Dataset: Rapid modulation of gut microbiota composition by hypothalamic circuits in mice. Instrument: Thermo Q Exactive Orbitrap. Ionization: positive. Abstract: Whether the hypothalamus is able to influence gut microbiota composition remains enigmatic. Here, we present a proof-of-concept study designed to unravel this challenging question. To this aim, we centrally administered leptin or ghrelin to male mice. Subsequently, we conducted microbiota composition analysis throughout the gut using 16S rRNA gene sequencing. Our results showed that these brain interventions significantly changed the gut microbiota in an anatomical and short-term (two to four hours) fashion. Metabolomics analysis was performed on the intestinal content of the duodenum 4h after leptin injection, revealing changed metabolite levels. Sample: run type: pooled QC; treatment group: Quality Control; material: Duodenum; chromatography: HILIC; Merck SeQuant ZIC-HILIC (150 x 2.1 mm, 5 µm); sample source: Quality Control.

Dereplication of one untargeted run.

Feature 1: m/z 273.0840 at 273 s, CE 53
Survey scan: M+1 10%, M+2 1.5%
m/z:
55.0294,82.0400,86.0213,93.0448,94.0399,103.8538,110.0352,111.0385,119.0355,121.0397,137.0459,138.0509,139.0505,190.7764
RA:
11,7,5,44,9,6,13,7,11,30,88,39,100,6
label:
C2H3N2+,C3H4N3+,-,C5H5N2+,C4H4N3+,-,C4H4N3O+,-,C5H3N4+,C6H5N2O+,C5H5N4O+,-,C6H7N2O2+,-
Result: The ion is C10H9N8O2+. This ion alone may not settle the call. Estimated probability 0.96.

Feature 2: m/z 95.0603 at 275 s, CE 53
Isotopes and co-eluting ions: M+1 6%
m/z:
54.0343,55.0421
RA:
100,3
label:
C3H4N+,-
Result: The ion is C5H7N2+. Estimated probability 1.00.

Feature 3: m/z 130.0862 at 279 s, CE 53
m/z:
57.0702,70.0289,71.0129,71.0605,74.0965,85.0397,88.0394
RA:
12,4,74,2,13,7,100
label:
C4H9+,C3H4NO+,C3H3O2+,-,C4H12N+,-,C3H6NO2+
Result: Ion C6H12NO2+, likely [M+H]+ of C6H11NO2; structure open. Estimated probability 0.95.
Possible structures for C6H11NO2 [M+H]+ (probability): CC(C)NC(=O)C=CO (in silico) 9%; 3-propoxyprop-2-enamide, CCCOC=CC(N)=O 3%; 3-hydroxy-N-propylprop-2-enamide, CCCNC(=O)C=CO 3%; none of these 85%

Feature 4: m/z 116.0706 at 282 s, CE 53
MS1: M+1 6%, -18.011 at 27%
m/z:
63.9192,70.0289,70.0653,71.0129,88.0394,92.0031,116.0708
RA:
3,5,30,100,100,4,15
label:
-,C3H4NO+,C4H8N+,C3H3O2+,C3H6NO2+,-,C5H10NO2+ precursor
Result: Ion C5H10NO2+, likely [M+H]+ of C5H9NO2; structure open. Estimated probability 0.97.

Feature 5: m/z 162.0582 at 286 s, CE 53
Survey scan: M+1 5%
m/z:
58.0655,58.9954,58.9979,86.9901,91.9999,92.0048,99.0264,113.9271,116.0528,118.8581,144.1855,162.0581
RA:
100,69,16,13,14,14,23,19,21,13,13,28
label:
C3H8N+,C2H3S+,-,C3H3OS+,-,-,C5H7S+,-,C5H10NS+,-,-,C6H12NO2S+ precursor
Result: Ion C6H12NO2S+, likely [M+H]+ of C6H11NO2S; structure open. Estimated probability 0.95.
Possible structures for C6H11NO2S [M+H]+ (probability): CC1(C)NC(C(=O)O)CS1 29%; 2-ethyl-1,3-thiazolidine-4-carboxylic acid, CCC1NC(C(=O)O)CS1 24%; 6-methylthiomorpholine-3-carboxylic acid, CC1CNC(C(=O)O)CS1 4%; none of these 43%

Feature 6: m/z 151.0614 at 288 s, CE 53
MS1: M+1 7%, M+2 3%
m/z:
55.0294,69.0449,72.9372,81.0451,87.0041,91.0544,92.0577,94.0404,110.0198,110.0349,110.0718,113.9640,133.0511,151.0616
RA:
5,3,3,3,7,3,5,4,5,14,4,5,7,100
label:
C2H3N2+,C3H5N2+,-,C4H5N2+,-,-,-,C4H4N3+,-,C4H4N3O+,-,-,C6H5N4+,C6H7N4O+ precursor
Result: The ion is C6H7N4O+. Estimated probability 1.00.

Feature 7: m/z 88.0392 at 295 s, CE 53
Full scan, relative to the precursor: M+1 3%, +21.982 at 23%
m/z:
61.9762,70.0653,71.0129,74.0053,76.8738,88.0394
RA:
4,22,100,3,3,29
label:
-,-,C3H3O2+,-,-,C3H6NO2+ precursor
Result: The ion is C3H6NO2+. Estimated probability 1.00.

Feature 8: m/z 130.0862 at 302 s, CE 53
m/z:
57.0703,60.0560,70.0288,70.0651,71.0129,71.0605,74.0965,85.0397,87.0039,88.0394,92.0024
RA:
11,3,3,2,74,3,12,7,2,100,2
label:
C4H9+,-,-,-,C3H3O2+,-,C4H12N+,-,-,C3H6NO2+,-
Result: Ion C6H12NO2+, likely [M+H]+ of C6H11NO2; structure open. Estimated probability 0.95.
Possible structures for C6H11NO2 [M+H]+ (probability): CC(C)NC(=O)C=CO (in silico) 9%; 3-propoxyprop-2-enamide, CCCOC=CC(N)=O 3%; 3-hydroxy-N-propylprop-2-enamide, CCCNC(=O)C=CO 3%; none of these 85%
